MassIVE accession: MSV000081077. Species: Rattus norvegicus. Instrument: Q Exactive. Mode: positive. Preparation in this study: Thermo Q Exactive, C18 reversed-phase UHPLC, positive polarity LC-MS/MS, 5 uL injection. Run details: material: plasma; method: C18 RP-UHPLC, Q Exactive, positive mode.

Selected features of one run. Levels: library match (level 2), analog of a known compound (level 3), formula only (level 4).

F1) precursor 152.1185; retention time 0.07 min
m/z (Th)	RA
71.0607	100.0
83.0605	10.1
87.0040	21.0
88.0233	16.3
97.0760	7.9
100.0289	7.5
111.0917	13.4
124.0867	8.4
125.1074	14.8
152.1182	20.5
Ion formula C8H14N3+; adduct and structure open.
Assigned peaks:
  m/z 152.1182 C8H14N3+ (precursor)
  m/z 125.1074 C7H13N2+ loss of HCN
  m/z 124.0867 C6H10N3+ loss of C2H4
  m/z 111.0917 C6H11N2+ loss of C2H3N
  m/z 97.0760 C5H9N2+ loss of C3H5N
  m/z 83.0605 C4H7N2+ loss of C4H7N
  m/z 71.0607 C3H7N2+ loss of C5H7N

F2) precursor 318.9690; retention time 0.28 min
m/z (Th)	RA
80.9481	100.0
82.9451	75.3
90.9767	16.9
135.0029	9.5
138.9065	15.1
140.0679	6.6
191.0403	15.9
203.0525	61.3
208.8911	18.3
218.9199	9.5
No annotation.

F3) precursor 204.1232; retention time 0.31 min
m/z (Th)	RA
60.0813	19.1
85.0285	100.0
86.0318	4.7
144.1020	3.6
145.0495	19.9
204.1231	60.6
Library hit: Acetylcarnitine; C9H18NO4; [M]+; CC(=O)OC(CC(=O)O)C[N+](C)(C)C. Shorthand CAR 2:0. (Fatty Acyls).
Assigned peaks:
  m/z 204.1231 C9H18NO4+ (precursor)
  m/z 145.0495 C6H9O4+ loss of C3H9N
  m/z 144.1020 C7H14NO2+ loss of C2H4O2
  m/z 85.0285 C4H5O2+ acylcarnitine marker
  m/z 60.0813 C3H10N+ protonated trimethylamine

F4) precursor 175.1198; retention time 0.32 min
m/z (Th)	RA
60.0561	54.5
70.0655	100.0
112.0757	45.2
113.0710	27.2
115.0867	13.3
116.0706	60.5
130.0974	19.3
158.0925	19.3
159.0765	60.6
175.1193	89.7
Arginine, NC(N)=NCCCC(N)C(=O)O; C6H14N4O2, [M+H]+. No standard was run. Class: Carboxylic acids and derivatives.
Structure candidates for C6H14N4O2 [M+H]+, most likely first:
  0.91 Arginine, NC(N)=NCCCC(N)C(=O)O
  0.09 none of these
Assigned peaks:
  m/z 175.1193 C6H15N4O2+ (precursor)
  m/z 158.0925 C6H12N3O2+ loss of NH3
  m/z 130.0974 C5H12N3O+ loss of CH3NO
  m/z 116.0706 C5H10NO2+ loss of CH5N3
  m/z 115.0867 C5H11N2O+ loss of CH4N2O
  m/z 113.0710 C5H9N2O+ loss of CH6N2O
  m/z 70.0655 C4H8N+ loss of C2H7N3O2

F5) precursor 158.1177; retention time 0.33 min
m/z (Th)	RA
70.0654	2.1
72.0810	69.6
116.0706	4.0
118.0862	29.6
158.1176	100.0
Ion formula probably C8H16NO2+.
Assigned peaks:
  m/z 158.1176 C8H16NO2+ (precursor)
  m/z 118.0862 C5H12NO2+ loss of C3H4
  m/z 116.0706 C5H10NO2+ loss of C3H6
  m/z 72.0810 C4H10N+ loss of C4H6O2

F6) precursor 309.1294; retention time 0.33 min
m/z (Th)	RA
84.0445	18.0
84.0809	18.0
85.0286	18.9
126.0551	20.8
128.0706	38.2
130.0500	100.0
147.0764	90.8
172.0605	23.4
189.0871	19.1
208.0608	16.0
Ion C11H21N2O8+, likely [M+H]+ of C11H20N2O8; structure open.
Structure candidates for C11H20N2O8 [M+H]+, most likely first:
  0.12 NC(=O)CCC(NCC1(O)OCC(O)C(O)C1O)C(=O)O
  0.10 NC(=O)CCC(NCC(=O)C(O)C(O)C(O)CO)C(=O)O
  0.09 NC(=O)CCC(NC(C=O)C(O)C(O)C(O)CO)C(=O)O (in silico)
  0.05 NC(=O)CCC(NC1OC(CO)C(O)C(O)C1O)C(=O)O
  0.64 none of these
Assigned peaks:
  m/z 208.0608 C10H10NO4+ loss of CH11NO4
  m/z 189.0871 C7H13N2O4+ loss of C4H8O4
  m/z 172.0605 C7H10NO4+ loss of C4H11NO4
  m/z 147.0764 C5H11N2O3+ loss of C6H10O5
  m/z 130.0500 C5H8NO3+ loss of C6H13NO5
  m/z 128.0706 C6H10NO2+ loss of C5H11NO6
  m/z 126.0551 C6H8NO2+ loss of C5H13NO6
  m/z 85.0286 C4H5O2+
  m/z 84.0809 C5H10N+
  m/z 84.0445 C4H6NO+

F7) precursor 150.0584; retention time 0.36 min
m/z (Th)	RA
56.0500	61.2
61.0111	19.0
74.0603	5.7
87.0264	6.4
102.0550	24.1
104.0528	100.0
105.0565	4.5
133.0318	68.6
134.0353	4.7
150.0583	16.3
Level 2: Methionine | C5H11NO2S | [M+H]+ | CSCCC(N)C(=O)O. Class: Organic acids and derivatives > Carboxylic acids and derivatives.
Assigned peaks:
  m/z 150.0583 C5H12NO2S+ (precursor)
  m/z 133.0318 C5H9O2S+ loss of NH3
  m/z 104.0528 C4H10NS+ loss of CH2O2
  m/z 102.0550 C4H8NO2+ loss of CH4S
  m/z 87.0264 C4H7S+ loss of CH5NO2
  m/z 74.0603 C3H8NO+ loss of C2H4OS
  m/z 61.0111 C2H5S+ loss of C3H7NO2
  m/z 56.0500 C3H6N+ loss of C2H6O2S

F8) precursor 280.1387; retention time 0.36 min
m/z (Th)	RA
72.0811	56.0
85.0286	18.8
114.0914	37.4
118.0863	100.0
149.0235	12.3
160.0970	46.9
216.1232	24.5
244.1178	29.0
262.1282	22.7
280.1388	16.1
Ion C11H22NO7+, likely [M+H]+ of C11H21NO7; structure open. Class: Carboxylic acids and derivatives.
Structure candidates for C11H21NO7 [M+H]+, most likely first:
  0.15 CC(C)C(NC(C=O)C(O)C(O)C(O)CO)C(=O)O
  0.10 N-(1-deoxy-fructopyranos-1-yl)-valine betaine, CC(C)C(NCC1(O)OCC(O)C(O)C1O)C(=O)O
  0.07 CC(C)C(NCC(=O)C(O)C(O)C(O)CO)C(=O)O
  0.05 N-(1-Deoxy-1-fructosyl)valine, CC(C)C(NCC1(O)OC(CO)C(O)C1O)C(=O)O
  0.04 CC(C)C(NC1OC(CO)C(O)C(O)C1O)C(=O)O
  0.59 none of these
Assigned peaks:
  m/z 280.1388 C11H22NO7+ (precursor)
  m/z 262.1282 C11H20NO6+ loss of H2O
  m/z 244.1178 C11H18NO5+ loss of 2 H2O
  m/z 216.1232 C10H18NO4+ loss of CH2O2 + H2O
  m/z 160.0970 C7H14NO3+ loss of C4H8O4
  m/z 149.0235 C8H5O3+ loss of C3H17NO4
  m/z 118.0863 C5H12NO2+ loss of C6H10O5
  m/z 114.0914 C6H12NO+ loss of C5H10O6
  m/z 85.0286 C4H5O2+ loss of C7H17NO5
  m/z 72.0811 C4H10N+

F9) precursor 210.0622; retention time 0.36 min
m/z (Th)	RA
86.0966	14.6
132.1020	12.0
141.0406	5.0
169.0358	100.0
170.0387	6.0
Ion formula C7H8N5O3+; adduct and structure open. Another ion of the same compound would help confirm this.
Assigned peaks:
  m/z 169.0358 C5H5N4O3+ loss of C2H3N
  m/z 141.0406 C4H5N4O2+ loss of C3H3NO

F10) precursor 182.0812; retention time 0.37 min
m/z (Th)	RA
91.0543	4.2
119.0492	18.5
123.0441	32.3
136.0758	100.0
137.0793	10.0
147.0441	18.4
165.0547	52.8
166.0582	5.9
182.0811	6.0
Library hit: Tyrosine; C9H11NO3; [M+H]+; NC(Cc1ccc(O)cc1)C(=O)O.
Assigned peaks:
  m/z 182.0811 C9H12NO3+ (precursor)
  m/z 165.0547 C9H9O3+ loss of NH3
  m/z 147.0441 C9H7O2+ loss of H2O + NH3
  m/z 136.0758 C8H10NO+ loss of CH2O2
  m/z 123.0441 C7H7O2+ loss of C2H5NO
  m/z 119.0492 C8H7O+ loss of CH5NO2
  m/z 91.0543 C7H7+ loss of C2H5NO3

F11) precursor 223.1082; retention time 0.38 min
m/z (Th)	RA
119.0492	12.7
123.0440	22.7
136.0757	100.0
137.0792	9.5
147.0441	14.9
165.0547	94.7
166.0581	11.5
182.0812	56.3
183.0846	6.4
Ion formula C11H15N2O3+; adduct and structure open. Class: Carboxylic acids and derivatives.
Assigned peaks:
  m/z 182.0812 C9H12NO3+ loss of C2H3N
  m/z 165.0547 C9H9O3+ loss of C2H6N2
  m/z 147.0441 C9H7O2+ loss of C2H8N2O
  m/z 136.0757 C8H10NO+ loss of C3H5NO2
  m/z 123.0440 C7H7O2+ loss of C4H8N2O
  m/z 119.0492 C8H7O+ loss of C3H8N2O2

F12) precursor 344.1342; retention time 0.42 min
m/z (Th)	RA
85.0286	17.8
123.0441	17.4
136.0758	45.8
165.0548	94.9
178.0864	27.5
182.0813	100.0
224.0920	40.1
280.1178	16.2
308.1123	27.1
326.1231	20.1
Ion C15H22NO8+, likely [M+H]+ of C15H21NO8; structure open. Class: Carboxylic acids and derivatives.
Structure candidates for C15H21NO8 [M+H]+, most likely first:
  0.10 O=C(O)C(Cc1ccc(O)cc1)NC1OC(CO)C(O)C(O)C1O
  0.08 N-Fructosyl tyrosine, O=C(O)C(Cc1ccc(O)cc1)NCC1(O)OC(CO)C(O)C1O
  0.08 N-(1-deoxy-fructopyranos-1-yl)-tyrosine betaine, O=C(O)C(Cc1ccc(O)cc1)NCC1(O)OCC(O)C(O)C1O
  0.05 O=C(O)C(Cc1ccc(O)cc1)NC1(CO)OC(CO)C(O)C1O
  0.03 O=CC(NC(Cc1ccc(O)cc1)C(=O)O)C(O)C(O)C(O)CO (in silico)
  0.66 none of these
Assigned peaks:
  m/z 326.1231 C15H20NO7+ loss of H2O
  m/z 308.1123 C15H18NO6+ loss of 2 H2O
  m/z 280.1178 C14H18NO5+ loss of CH2O2 + H2O
  m/z 224.0920 C11H14NO4+ loss of C4H8O4
  m/z 182.0813 C9H12NO3+ loss of C6H10O5
  m/z 178.0864 C10H12NO2+ loss of C5H10O6
  m/z 165.0548 C9H9O3+ loss of C6H13NO5
  m/z 136.0758 C8H10NO+
  m/z 123.0441 C7H7O2+
  m/z 85.0286 C4H5O2+

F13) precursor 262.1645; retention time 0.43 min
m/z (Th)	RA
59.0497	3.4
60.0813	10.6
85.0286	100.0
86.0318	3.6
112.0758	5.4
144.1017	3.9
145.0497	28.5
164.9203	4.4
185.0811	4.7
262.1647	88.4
Fragments are those of a acylcarnitine. Mass fits CAR 5:0;O, C12H23NO5, as [M+H]+. The places of the oxygens and of any double bond are not determined.
Assigned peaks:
  m/z 262.1647 C12H24NO5+ (precursor)
  m/z 185.0811 C9H13O4+ loss of C3H11NO
  m/z 145.0497 C6H9O4+ loss of C6H15NO
  m/z 112.0758 C6H10NO+ loss of C6H14O4
  m/z 85.0286 C4H5O2+ loss of C8H19NO3
  m/z 60.0813 C3H10N+

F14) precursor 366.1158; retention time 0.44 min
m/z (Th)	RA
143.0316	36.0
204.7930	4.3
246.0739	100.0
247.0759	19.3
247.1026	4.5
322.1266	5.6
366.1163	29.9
Ion C15H21NNaO8+, likely [M+Na]+ of C15H21NO8; structure open. Class: Carboxylic acids and derivatives.
Structure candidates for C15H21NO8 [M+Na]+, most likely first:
  0.09 O=CC(NC(Cc1ccc(O)cc1)C(=O)O)C(O)C(O)C(O)CO (in silico)
  0.07 N-(1-deoxy-fructopyranos-1-yl)-tyrosine betaine, O=C(O)C(Cc1ccc(O)cc1)NCC1(O)OCC(O)C(O)C1O
  0.03 O=C(O)C(Cc1ccc(O)cc1)N=CC(O)C(O)C(O)C(O)CO (in silico)
  0.81 none of these
Assigned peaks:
  m/z 366.1163 C15H21NNaO8+ (precursor)
  m/z 322.1266 C14H21NNaO6+ loss of CO2
  m/z 246.0739 C11H13NNaO4+ loss of C4H8O4
  m/z 143.0316 C4H8NaO4+

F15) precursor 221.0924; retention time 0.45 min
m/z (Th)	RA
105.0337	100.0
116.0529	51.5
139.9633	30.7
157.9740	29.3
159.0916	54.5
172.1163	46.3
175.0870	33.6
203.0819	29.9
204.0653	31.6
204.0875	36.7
Ion C11H13N2O3+, likely [M+H]+ of C11H12N2O3; structure open.
Structure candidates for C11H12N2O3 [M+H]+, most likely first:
  0.30 Oxindolylalanine, NC(CC1C(=O)Nc2ccccc21)C(=O)O
  0.06 5-hydroxy-l-tryptophan, NC(Cc1c[nH]c2ccc(O)cc12)C(=O)O
  0.64 none of these
Assigned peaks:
  m/z 204.0653 C11H10NO3+ loss of NH3
  m/z 203.0819 C11H11N2O2+ loss of H2O
  m/z 175.0870 C10H11N2O+ loss of CH2O2
  m/z 159.0916 C10H11N2+ loss of CH2O3
  m/z 105.0337 C7H5O+ loss of C4H8N2O2

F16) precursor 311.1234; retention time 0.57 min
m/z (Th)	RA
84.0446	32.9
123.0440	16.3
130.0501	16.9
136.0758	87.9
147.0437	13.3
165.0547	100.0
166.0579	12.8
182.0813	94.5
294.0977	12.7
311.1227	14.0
Neutral formula C14H18N2O6 ([M+H]+); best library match Glutamyltyrosine, SMILES NC(CCC(O)=NC(Cc1ccc(O)cc1)C(=O)O)C(=O)O.
Assigned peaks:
  m/z 311.1227 C14H19N2O6+ (precursor)
  m/z 294.0977 C14H16NO6+ loss of NH3
  m/z 182.0813 C9H12NO3+ loss of C5H7NO3
  m/z 165.0547 C9H9O3+ loss of C5H10N2O3
  m/z 147.0437 C9H7O2+ loss of C5H12N2O4
  m/z 136.0758 C8H10NO+ tyrosine immonium
  m/z 130.0501 C5H8NO3+ loss of C9H11NO3
  m/z 123.0440 C7H7O2+ loss of C7H12N2O4
  m/z 84.0446 C4H6NO+

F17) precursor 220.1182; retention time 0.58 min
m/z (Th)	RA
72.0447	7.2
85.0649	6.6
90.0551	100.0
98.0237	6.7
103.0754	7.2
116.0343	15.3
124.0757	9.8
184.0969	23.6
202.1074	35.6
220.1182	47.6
Level 2: pantothenic acid | C9H17NO5 | [M+H]+ | C(=O)(NCCC(=O)O)C(O)C(C)(C)CO.
Assigned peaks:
  m/z 220.1182 C9H18NO5+ (precursor)
  m/z 202.1074 C9H16NO4+ loss of H2O
  m/z 184.0969 C9H14NO3+ loss of 2 H2O
  m/z 124.0757 C7H10NO+ loss of C2H8O4
  m/z 116.0343 C4H6NO3+ loss of C5H12O2
  m/z 103.0754 C5H11O2+ loss of C4H7NO3
  m/z 98.0237 C4H4NO2+ loss of C5H14O3
  m/z 90.0551 C3H8NO2+ loss of C6H10O3
  m/z 85.0649 C5H9O+ loss of C4H9NO4
  m/z 72.0447 C3H6NO+ loss of C6H12O4

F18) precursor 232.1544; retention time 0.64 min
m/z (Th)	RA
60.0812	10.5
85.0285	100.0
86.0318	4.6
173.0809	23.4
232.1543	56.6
CAR 4:0, C11H21NO4, [M+H]+ (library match). Branching and the place of the chain on the backbone are not determined. Belongs to acylcarnitine.
Assigned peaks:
  m/z 232.1543 C11H22NO4+ (precursor)
  m/z 173.0809 C8H13O4+ loss of C3H9N
  m/z 85.0285 C4H5O2+ loss of C7H17NO2
  m/z 60.0812 C3H10N+ loss of C8H12O4

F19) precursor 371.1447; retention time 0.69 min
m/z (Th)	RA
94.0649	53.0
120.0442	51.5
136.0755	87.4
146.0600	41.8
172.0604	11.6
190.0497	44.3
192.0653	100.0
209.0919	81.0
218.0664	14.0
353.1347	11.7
Ion C16H23N2O8+, likely [M+H]+ of C16H22N2O8; structure open.
Structure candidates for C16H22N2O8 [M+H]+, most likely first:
  0.19 NC(CC(=O)c1ccccc1NC1OC(CO)C(O)C(O)C1O)C(=O)O
  0.09 Nc1ccccc1C(=O)CC(NC1OC(CO)C(O)C(O)C1O)C(=O)O (in silico)
  0.03 Nc1ccccc1C(=O)CC(NCC(=O)C(O)C(O)C(O)CO)C(=O)O (in silico)
  0.69 none of these
Assigned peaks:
  m/z 353.1347 C16H21N2O7+ loss of H2O
  m/z 218.0664 C8H12NO6+ loss of C8H11NO2
  m/z 209.0919 C10H13N2O3+ loss of C6H10O5
  m/z 192.0653 C10H10NO3+ loss of C6H13NO5
  m/z 190.0497 C10H8NO3+ loss of C6H15NO5
  m/z 172.0604 C7H10NO4+ loss of C9H13NO4
  m/z 146.0600 C9H8NO+
  m/z 136.0755 C8H10NO+
  m/z 120.0442 C7H6NO+
  m/z 94.0649 C6H8N+

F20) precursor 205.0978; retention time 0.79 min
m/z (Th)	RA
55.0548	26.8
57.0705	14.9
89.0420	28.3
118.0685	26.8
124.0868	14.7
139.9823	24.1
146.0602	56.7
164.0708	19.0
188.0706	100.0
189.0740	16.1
Ion formula C11H13N2O2+; adduct and structure open.
Structure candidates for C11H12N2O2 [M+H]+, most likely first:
  0.28 Tryptophan, NC(Cc1c[nH]c2ccccc12)C(=O)O
  0.72 none of these
Assigned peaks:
  m/z 188.0706 C11H10NO2+ loss of NH3
  m/z 164.0708 C9H10NO2+ loss of C2H3N
  m/z 146.0602 C9H8NO+ loss of C2H5NO
  m/z 57.0705 C4H9+ loss of C7H4N2O2
  m/z 55.0548 C4H7+ loss of C7H6N2O2
